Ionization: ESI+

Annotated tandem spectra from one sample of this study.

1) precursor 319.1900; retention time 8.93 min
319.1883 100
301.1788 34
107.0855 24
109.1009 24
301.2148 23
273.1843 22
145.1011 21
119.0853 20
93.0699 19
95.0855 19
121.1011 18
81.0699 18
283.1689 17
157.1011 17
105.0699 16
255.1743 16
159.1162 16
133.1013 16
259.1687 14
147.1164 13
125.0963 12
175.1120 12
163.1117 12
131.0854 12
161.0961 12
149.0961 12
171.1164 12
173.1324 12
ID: Ion formula C19H27O4+; adduct and structure open.
Assigned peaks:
- 319.1883 = precursor
- 301.1788 = C19H25O3+
- 283.1689 = C19H23O2+
- 273.1843 = C18H25O2+
- 259.1687 = C17H23O2+
- 255.1743 = C18H23O+
- 175.1120 = C12H15O+
- 173.1324 = C13H17+
- 171.1164 = C13H15+
- 163.1117 = C11H15O+
- 161.0961 = C11H13O+
- 159.1162 = C12H15+
- 157.1011 = C12H13+
- 149.0961 = C10H13O+
- 147.1164 = C11H15+
- 131.0854 = C10H11+
- 125.0963 = C8H13O+
- 119.0853 = C9H11+
- 109.1009 = C8H13+
- 107.0855 = C8H11+
- 105.0699 = C8H9+
- 95.0855 = C7H11+
- 93.0699 = C7H9+
- 81.0699 = C6H9+

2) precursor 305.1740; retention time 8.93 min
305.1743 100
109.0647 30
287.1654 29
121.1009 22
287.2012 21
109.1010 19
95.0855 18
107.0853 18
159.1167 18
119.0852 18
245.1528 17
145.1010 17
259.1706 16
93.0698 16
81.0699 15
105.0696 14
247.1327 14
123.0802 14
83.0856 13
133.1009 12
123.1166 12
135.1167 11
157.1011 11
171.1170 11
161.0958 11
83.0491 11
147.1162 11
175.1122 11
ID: Ion formula C18H25O4+; adduct and structure open.
Assigned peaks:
- 305.1743 = precursor
- 247.1327 = C15H19O3+
- 245.1528 = C16H21O2+
- 175.1122 = C12H15O+
- 171.1170 = C13H15+
- 161.0958 = C11H13O+
- 159.1167 = C12H15+
- 157.1011 = C12H13+
- 147.1162 = C11H15+
- 135.1167 = C10H15+
- 123.1166 = C9H15+
- 123.0802 = C8H11O+
- 119.0852 = C9H11+
- 109.1010 = C8H13+
- 109.0647 = C7H9O+
- 107.0853 = C8H11+
- 105.0696 = C8H9+
- 95.0855 = C7H11+
- 93.0698 = C7H9+
- 83.0856 = C6H11+
- 83.0491 = C5H7O+
- 81.0699 = C6H9+

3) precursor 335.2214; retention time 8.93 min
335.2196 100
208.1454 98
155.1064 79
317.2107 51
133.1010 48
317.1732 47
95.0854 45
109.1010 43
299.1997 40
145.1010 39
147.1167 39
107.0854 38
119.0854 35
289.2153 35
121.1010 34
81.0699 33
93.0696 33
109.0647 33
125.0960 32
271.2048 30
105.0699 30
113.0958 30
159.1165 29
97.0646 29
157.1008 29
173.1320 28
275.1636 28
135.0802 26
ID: Ion formula C20H31O4+; adduct and structure open.
Assigned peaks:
- 335.2196 = precursor
- 317.2107 = C20H29O3+
- 299.1997 = C20H27O2+
- 289.2153 = C19H29O2+
- 275.1636 = C17H23O3+
- 271.2048 = C19H27O+
- 208.1454 = C13H20O2+•
- 173.1320 = C13H17+
- 159.1165 = C12H15+
- 157.1008 = C12H13+
- 155.1064 = C9H15O2+
- 147.1167 = C11H15+
- 135.0802 = C9H11O+
- 125.0960 = C8H13O+
- 119.0854 = C9H11+
- 113.0958 = C7H13O+
- 109.1010 = C8H13+
- 109.0647 = C7H9O+
- 107.0854 = C8H11+
- 105.0699 = C8H9+
- 97.0646 = C6H9O+
- 95.0854 = C7H11+
- 93.0696 = C7H9+
- 81.0699 = C6H9+

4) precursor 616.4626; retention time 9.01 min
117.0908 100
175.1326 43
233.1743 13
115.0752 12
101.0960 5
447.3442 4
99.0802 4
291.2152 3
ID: PPG (10), CC(O)COC(C)COC(C)COC(C)COC(C)COC(C)COC(C)COC(C)COC(C)COC(C)CO or a close isomer (C30H62O11, [M+NH4]+).
Assigned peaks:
- 233.1743 = C12H25O4+
- 175.1326 = C9H19O3+
- 117.0908 = C6H13O2+
- 115.0752 = C6H11O2+
- 101.0960 = C6H13O+
- 99.0802 = C6H11O+
Candidates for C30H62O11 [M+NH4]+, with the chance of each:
- PPG (10), CC(O)COC(C)COC(C)COC(C)COC(C)COC(C)COC(C)COC(C)COC(C)COC(C)CO: 0.48
- CC(O)COC(C)COC(C)COC(C)COC(C)COCC(C)OCC(C)OCC(C)OCC(C)OCC(C)O: 0.10
- not listed: 0.42

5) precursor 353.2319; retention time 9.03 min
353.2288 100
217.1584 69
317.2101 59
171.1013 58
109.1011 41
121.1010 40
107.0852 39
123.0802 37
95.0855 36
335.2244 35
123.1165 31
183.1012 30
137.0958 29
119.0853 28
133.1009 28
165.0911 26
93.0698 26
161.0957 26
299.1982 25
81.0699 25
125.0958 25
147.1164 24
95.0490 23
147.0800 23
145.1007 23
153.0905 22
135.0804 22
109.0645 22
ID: No confident match or formula.

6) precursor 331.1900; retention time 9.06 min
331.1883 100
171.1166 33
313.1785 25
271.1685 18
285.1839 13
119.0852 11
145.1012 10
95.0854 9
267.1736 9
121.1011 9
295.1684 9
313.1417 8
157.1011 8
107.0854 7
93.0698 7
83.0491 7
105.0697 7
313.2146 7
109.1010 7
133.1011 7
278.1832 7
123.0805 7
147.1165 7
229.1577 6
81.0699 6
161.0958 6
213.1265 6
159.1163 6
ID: Ion formula C20H27O4+; adduct and structure open.
Assigned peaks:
- 331.1883 = precursor
- 313.1785 = C20H25O3+
- 295.1684 = C20H23O2+
- 285.1839 = C19H25O2+
- 271.1685 = C18H23O2+
- 267.1736 = C19H23O+
- 229.1577 = C16H21O+
- 213.1265 = C15H17O+
- 171.1166 = C13H15+
- 161.0958 = C11H13O+
- 159.1163 = C12H15+
- 157.1011 = C12H13+
- 147.1165 = C11H15+
- 123.0805 = C8H11O+
- 119.0852 = C9H11+
- 109.1010 = C8H13+
- 107.0854 = C8H11+
- 105.0697 = C8H9+
- 95.0854 = C7H11+
- 93.0698 = C7H9+
- 83.0491 = C5H7O+
- 81.0699 = C6H9+

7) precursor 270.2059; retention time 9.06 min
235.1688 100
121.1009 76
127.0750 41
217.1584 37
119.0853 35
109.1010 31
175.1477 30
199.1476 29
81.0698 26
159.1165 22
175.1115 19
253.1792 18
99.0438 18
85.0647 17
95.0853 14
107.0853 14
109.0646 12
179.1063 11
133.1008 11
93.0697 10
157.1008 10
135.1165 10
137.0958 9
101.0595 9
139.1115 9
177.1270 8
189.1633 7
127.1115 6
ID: Likely formula C15H24O3 ([M+NH4]+, ion C15H28NO3+).
Assigned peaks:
- 253.1792 = C15H25O3+
- 235.1688 = C15H23O2+
- 217.1584 = C15H21O+
- 199.1476 = C15H19+
- 189.1633 = C14H21+
- 177.1270 = C12H17O+
- 175.1477 = C13H19+
- 175.1115 = C12H15O+
- 159.1165 = C12H15+
- 157.1008 = C12H13+
- 139.1115 = C9H15O+
- 137.0958 = C9H13O+
- 135.1165 = C10H15+
- 127.1115 = C8H15O+
- 127.0750 = C7H11O2+
- 119.0853 = C9H11+
- 109.1010 = C8H13+
- 109.0646 = C7H9O+
- 107.0853 = C8H11+
- 101.0595 = C5H9O2+
- 99.0438 = C5H7O2+
- 95.0853 = C7H11+
- 93.0697 = C7H9+
- 85.0647 = C5H9O+
- 81.0698 = C6H9+

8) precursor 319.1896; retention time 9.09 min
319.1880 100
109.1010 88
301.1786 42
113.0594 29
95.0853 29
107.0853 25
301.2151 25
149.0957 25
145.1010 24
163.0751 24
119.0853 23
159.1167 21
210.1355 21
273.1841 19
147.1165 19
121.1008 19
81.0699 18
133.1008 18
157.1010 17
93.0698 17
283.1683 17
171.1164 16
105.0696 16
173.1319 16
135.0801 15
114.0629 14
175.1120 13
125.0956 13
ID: Ion formula C19H27O4+; adduct and structure open.
Assigned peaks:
- 319.1880 = precursor
- 301.1786 = C19H25O3+
- 283.1683 = C19H23O2+
- 273.1841 = C18H25O2+
- 175.1120 = C12H15O+
- 173.1319 = C13H17+
- 171.1164 = C13H15+
- 163.0751 = C10H11O2+
- 159.1167 = C12H15+
- 157.1010 = C12H13+
- 149.0957 = C10H13O+
- 147.1165 = C11H15+
- 135.0801 = C9H11O+
- 125.0956 = C8H13O+
- 119.0853 = C9H11+
- 113.0594 = C6H9O2+
- 109.1010 = C8H13+
- 107.0853 = C8H11+
- 105.0696 = C8H9+
- 95.0853 = C7H11+
- 93.0698 = C7H9+
- 81.0699 = C6H9+

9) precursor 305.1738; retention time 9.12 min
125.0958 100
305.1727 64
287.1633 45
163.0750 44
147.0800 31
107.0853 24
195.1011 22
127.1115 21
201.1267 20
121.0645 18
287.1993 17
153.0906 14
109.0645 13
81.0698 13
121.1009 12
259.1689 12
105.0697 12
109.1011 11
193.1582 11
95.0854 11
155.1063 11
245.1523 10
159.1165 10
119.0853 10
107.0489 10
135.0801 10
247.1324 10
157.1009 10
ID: Ion formula C18H25O4+; adduct and structure open.
Assigned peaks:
- 305.1727 = precursor
- 287.1633 = C18H23O3+
- 259.1689 = C17H23O2+
- 247.1324 = C15H19O3+
- 245.1523 = C16H21O2+
- 201.1267 = C14H17O+
- 195.1011 = C11H15O3+
- 193.1582 = C13H21O+
- 163.0750 = C10H11O2+
- 159.1165 = C12H15+
- 157.1009 = C12H13+
- 155.1063 = C9H15O2+
- 153.0906 = C9H13O2+
- 147.0800 = C10H11O+
- 135.0801 = C9H11O+
- 127.1115 = C8H15O+
- 125.0958 = C8H13O+
- 121.0645 = C8H9O+
- 119.0853 = C9H11+
- 109.1011 = C8H13+
- 109.0645 = C7H9O+
- 107.0853 = C8H11+
- 107.0489 = C7H7O+
- 105.0697 = C8H9+
- 95.0854 = C7H11+
- 81.0698 = C6H9+

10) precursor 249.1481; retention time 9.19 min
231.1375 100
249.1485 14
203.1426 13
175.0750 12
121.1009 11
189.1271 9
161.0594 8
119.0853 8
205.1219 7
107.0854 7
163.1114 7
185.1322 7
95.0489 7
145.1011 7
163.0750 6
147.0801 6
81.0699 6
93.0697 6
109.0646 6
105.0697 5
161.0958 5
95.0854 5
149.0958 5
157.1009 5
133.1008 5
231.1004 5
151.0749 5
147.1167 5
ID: Likely formula C15H20O3 ([M+H]+, ion C15H21O3+). Likely class: Prenol lipids.
Assigned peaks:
- 249.1485 = precursor
- 231.1375 = C15H19O2+
- 205.1219 = C13H17O2+
- 203.1426 = C14H19O+
- 189.1271 = C13H17O+
- 185.1322 = C14H17+
- 175.0750 = C11H11O2+
- 163.1114 = C11H15O+
- 163.0750 = C10H11O2+
- 161.0958 = C11H13O+
- 161.0594 = C10H9O2+
- 157.1009 = C12H13+
- 151.0749 = C9H11O2+
- 149.0958 = C10H13O+
- 147.1167 = C11H15+
- 147.0801 = C10H11O+
- 119.0853 = C9H11+
- 109.0646 = C7H9O+
- 107.0854 = C8H11+
- 105.0697 = C8H9+
- 95.0854 = C7H11+
- 95.0489 = C6H7O+
- 93.0697 = C7H9+
- 81.0699 = C6H9+

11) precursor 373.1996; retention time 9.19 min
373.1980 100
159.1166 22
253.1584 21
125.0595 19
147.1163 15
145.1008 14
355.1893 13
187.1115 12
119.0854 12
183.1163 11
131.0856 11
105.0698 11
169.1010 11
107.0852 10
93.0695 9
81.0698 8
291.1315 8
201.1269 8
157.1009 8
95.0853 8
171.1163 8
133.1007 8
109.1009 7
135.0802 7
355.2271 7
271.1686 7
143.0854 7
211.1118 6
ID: Ion formula C22H29O5+; adduct and structure open.
Assigned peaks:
- 373.1980 = precursor
- 355.1893 = C22H27O4+
- 271.1686 = C18H23O2+
- 253.1584 = C18H21O+
- 211.1118 = C15H15O+
- 201.1269 = C14H17O+
- 187.1115 = C13H15O+
- 183.1163 = C14H15+
- 171.1163 = C13H15+
- 169.1010 = C13H13+
- 159.1166 = C12H15+
- 157.1009 = C12H13+
- 147.1163 = C11H15+
- 143.0854 = C11H11+
- 135.0802 = C9H11O+
- 131.0856 = C10H11+
- 125.0595 = C7H9O2+
- 119.0854 = C9H11+
- 109.1009 = C8H13+
- 107.0852 = C8H11+
- 105.0698 = C8H9+
- 95.0853 = C7H11+
- 93.0695 = C7H9+
- 81.0698 = C6H9+

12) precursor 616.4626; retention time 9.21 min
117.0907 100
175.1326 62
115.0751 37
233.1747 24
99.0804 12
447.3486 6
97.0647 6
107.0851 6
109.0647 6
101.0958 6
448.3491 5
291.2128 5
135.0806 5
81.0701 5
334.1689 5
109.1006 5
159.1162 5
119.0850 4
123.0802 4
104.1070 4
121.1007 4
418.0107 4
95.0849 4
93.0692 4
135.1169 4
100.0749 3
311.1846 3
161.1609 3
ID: PPG (10), CC(O)COC(C)COC(C)COC(C)COC(C)COC(C)COC(C)COC(C)COC(C)COC(C)CO or a close isomer (C30H62O11, [M+NH4]+). Likely class: Organooxygen compounds.
Assigned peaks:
- 233.1747 = C12H25O4+
- 175.1326 = C9H19O3+
- 159.1162 = C12H15+
- 135.0806 = C9H11O+
- 123.0802 = C8H11O+
- 119.0850 = C9H11+
- 117.0907 = C6H13O2+
- 115.0751 = C6H11O2+
- 109.1006 = C8H13+
- 109.0647 = C7H9O+
- 107.0851 = C8H11+
- 101.0958 = C6H13O+
- 99.0804 = C6H11O+
- 97.0647 = C6H9O+
- 81.0701 = C6H9+
Candidates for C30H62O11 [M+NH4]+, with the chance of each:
- PPG (10), CC(O)COC(C)COC(C)COC(C)COC(C)COC(C)COC(C)COC(C)COC(C)COC(C)CO: 0.46
- CC(O)COC(C)COC(C)COC(C)COC(C)COCC(C)OCC(C)OCC(C)OCC(C)OCC(C)O: 0.10
- not listed: 0.44

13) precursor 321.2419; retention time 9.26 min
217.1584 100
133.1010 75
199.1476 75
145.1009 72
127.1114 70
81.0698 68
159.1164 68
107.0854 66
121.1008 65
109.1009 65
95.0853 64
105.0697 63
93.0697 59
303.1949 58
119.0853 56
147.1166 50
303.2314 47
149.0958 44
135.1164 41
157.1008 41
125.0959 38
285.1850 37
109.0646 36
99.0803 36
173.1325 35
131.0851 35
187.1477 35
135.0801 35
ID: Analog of Androsterone (CC12CCC3C(CCC4CC(O)CCC43C)C1CCC2=O); mass difference +30.0106, +CH2O. Ion C20H33O3+, neutral C20H32O3. The formula is firmer than the structure.
Assigned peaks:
- 217.1584 = C15H21O+
- 187.1477 = C14H19+
- 173.1325 = C13H17+
- 159.1164 = C12H15+
- 157.1008 = C12H13+
- 149.0958 = C10H13O+
- 147.1166 = C11H15+
- 135.1164 = C10H15+
- 135.0801 = C9H11O+
- 131.0851 = C10H11+
- 127.1114 = C8H15O+
- 125.0959 = C8H13O+
- 119.0853 = C9H11+
- 109.1009 = C8H13+
- 109.0646 = C7H9O+
- 107.0854 = C8H11+
- 105.0697 = C8H9+
- 99.0803 = C6H11O+
- 95.0853 = C7H11+
- 93.0697 = C7H9+
- 81.0698 = C6H9+

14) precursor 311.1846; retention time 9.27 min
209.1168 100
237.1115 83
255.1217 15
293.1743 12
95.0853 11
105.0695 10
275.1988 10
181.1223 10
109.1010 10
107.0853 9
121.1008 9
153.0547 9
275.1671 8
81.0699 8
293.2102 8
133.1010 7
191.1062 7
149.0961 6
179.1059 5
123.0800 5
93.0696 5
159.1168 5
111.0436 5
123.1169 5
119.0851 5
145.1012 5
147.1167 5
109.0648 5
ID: Best ion formula, uncertain: C17H27O5+.
Assigned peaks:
- 293.1743 = C17H25O4+
- 255.1217 = C13H19O5+
- 237.1115 = C13H17O4+
- 209.1168 = C12H17O3+
- 191.1062 = C12H15O2+
- 181.1223 = C11H17O2+
- 179.1059 = C11H15O2+
- 159.1168 = C12H15+
- 153.0547 = C8H9O3+
- 149.0961 = C10H13O+
- 147.1167 = C11H15+
- 123.1169 = C9H15+
- 123.0800 = C8H11O+
- 119.0851 = C9H11+
- 111.0436 = C6H7O2+
- 109.1010 = C8H13+
- 109.0648 = C7H9O+
- 107.0853 = C8H11+
- 105.0695 = C8H9+
- 95.0853 = C7H11+
- 93.0696 = C7H9+
- 81.0699 = C6H9+

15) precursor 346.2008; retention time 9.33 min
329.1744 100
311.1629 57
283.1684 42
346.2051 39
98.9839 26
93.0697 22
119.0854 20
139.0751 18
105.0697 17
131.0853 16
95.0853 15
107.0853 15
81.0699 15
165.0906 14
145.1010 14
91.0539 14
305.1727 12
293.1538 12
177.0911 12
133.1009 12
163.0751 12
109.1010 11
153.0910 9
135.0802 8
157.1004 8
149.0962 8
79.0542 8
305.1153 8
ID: Ion formula C20H28NO4+; adduct and structure open.
Assigned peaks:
- 329.1744 = C20H25O4+
- 311.1629 = C20H23O3+
- 293.1538 = C20H21O2+
- 283.1684 = C19H23O2+
- 177.0911 = C11H13O2+
- 165.0906 = C10H13O2+
- 163.0751 = C10H11O2+
- 157.1004 = C12H13+
- 153.0910 = C9H13O2+
- 149.0962 = C10H13O+
- 139.0751 = C8H11O2+
- 135.0802 = C9H11O+
- 131.0853 = C10H11+
- 119.0854 = C9H11+
- 109.1010 = C8H13+
- 107.0853 = C8H11+
- 105.0697 = C8H9+
- 95.0853 = C7H11+
- 93.0697 = C7H9+
- 91.0539 = C7H7+
- 81.0699 = C6H9+
- 79.0542 = C6H7+

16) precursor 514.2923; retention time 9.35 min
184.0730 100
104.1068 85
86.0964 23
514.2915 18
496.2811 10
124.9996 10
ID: lysophosphatidylcholine; LPC 18:5; C26H44NO7P; [M+H]+.
Assigned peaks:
- 514.2915 = precursor
- 496.2811 = C26H43NO6P+
- 184.0730 = C5H15NO4P+
- 124.9996 = C2H6O4P+
- 104.1068 = C5H14NO+
- 86.0964 = C5H12N+

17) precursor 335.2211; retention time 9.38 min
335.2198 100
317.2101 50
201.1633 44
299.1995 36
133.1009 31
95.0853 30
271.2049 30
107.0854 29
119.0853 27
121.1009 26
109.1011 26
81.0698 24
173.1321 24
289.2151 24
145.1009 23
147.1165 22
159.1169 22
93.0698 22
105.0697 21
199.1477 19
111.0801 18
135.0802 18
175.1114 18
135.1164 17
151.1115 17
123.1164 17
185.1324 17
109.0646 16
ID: Level 3: related to the [M+H-H2O]+ ion of 7-hydroxy-10-(hydroxymethyl)-4,8,11,15-tetramethylbicyclo[11.2.0]pentadeca-4,8,14-trien-6-one, CC1=CC(=O)C(O)C(C)=CC(CO)C(C)CC2C=C(C)C2CC1, with +H2O2 (+34.0055 Da). That gives C20H31O4+. The scaffold is a hypothesis.
Assigned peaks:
- 335.2198 = precursor
- 317.2101 = C20H29O3+
- 299.1995 = C20H27O2+
- 289.2151 = C19H29O2+
- 201.1633 = C15H21+
- 199.1477 = C15H19+
- 185.1324 = C14H17+
- 175.1114 = C12H15O+
- 173.1321 = C13H17+
- 159.1169 = C12H15+
- 147.1165 = C11H15+
- 135.1164 = C10H15+
- 135.0802 = C9H11O+
- 123.1164 = C9H15+
- 119.0853 = C9H11+
- 109.1011 = C8H13+
- 107.0854 = C8H11+
- 105.0697 = C8H9+
- 95.0853 = C7H11+
- 93.0698 = C7H9+
- 81.0698 = C6H9+

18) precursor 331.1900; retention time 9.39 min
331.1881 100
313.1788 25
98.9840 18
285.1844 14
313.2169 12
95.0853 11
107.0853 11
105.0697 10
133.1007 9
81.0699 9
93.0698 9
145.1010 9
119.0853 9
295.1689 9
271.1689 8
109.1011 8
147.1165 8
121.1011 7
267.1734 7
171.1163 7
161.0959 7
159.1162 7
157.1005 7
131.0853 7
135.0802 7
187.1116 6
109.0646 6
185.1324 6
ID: Ion formula C20H27O4+; adduct and structure open.
Assigned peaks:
- 331.1881 = precursor
- 313.1788 = C20H25O3+
- 295.1689 = C20H23O2+
- 285.1844 = C19H25O2+
- 271.1689 = C18H23O2+
- 267.1734 = C19H23O+
- 187.1116 = C13H15O+
- 185.1324 = C14H17+
- 171.1163 = C13H15+
- 161.0959 = C11H13O+
- 159.1162 = C12H15+
- 157.1005 = C12H13+
- 147.1165 = C11H15+
- 135.0802 = C9H11O+
- 131.0853 = C10H11+
- 119.0853 = C9H11+
- 109.1011 = C8H13+
- 109.0646 = C7H9O+
- 107.0853 = C8H11+
- 105.0697 = C8H9+
- 95.0853 = C7H11+
- 93.0698 = C7H9+
- 81.0699 = C6H9+

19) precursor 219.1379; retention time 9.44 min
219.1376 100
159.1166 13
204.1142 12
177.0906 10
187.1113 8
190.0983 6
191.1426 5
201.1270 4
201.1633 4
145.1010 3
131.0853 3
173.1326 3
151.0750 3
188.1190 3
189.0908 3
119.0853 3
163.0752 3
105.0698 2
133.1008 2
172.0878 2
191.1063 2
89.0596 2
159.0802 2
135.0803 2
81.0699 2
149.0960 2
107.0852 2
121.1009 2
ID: Ion formula C14H19O2+; adduct and structure open.
Assigned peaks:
- 219.1376 = precursor
- 204.1142 = C13H16O2+•
- 201.1270 = C14H17O+
- 191.1426 = C13H19O+
- 191.1063 = C12H15O2+
- 190.0983 = C12H14O2+•
- 189.0908 = C12H13O2+
- 188.1190 = C13H16O+•
- 187.1113 = C13H15O+
- 177.0906 = C11H13O2+
- 173.1326 = C13H17+
- 172.0878 = C12H12O+•
- 163.0752 = C10H11O2+
- 159.1166 = C12H15+
- 159.0802 = C11H11O+
- 151.0750 = C9H11O2+
- 149.0960 = C10H13O+
- 135.0803 = C9H11O+
- 131.0853 = C10H11+
- 119.0853 = C9H11+
- 107.0852 = C8H11+
- 105.0698 = C8H9+
- 81.0699 = C6H9+

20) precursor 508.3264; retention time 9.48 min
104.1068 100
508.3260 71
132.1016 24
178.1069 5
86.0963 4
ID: Ion formula C28H46NO7+; adduct and structure open.
Assigned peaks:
- 508.3260 = precursor
- 178.1069 = C7H16NO4+
- 132.1016 = C6H14NO2+
- 104.1068 = C5H14NO+
- 86.0963 = C5H12N+

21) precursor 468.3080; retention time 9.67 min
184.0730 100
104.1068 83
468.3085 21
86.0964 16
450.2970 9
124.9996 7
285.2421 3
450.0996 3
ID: lysophosphatidylcholine; LPC 14:0; C22H46NO7P; [M+H]+.
Assigned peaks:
- 468.3085 = precursor
- 450.2970 = C22H45NO6P+
- 184.0730 = C5H15NO4P+
- 124.9996 = C2H6O4P+
- 104.1068 = C5H14NO+
- 86.0964 = C5H12N+

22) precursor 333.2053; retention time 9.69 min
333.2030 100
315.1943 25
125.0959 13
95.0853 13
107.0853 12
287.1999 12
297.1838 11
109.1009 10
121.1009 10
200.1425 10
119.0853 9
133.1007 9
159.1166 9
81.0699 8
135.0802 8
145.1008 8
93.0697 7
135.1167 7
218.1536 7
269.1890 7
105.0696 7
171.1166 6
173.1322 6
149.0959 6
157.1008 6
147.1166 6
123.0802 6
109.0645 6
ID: Unassigned.
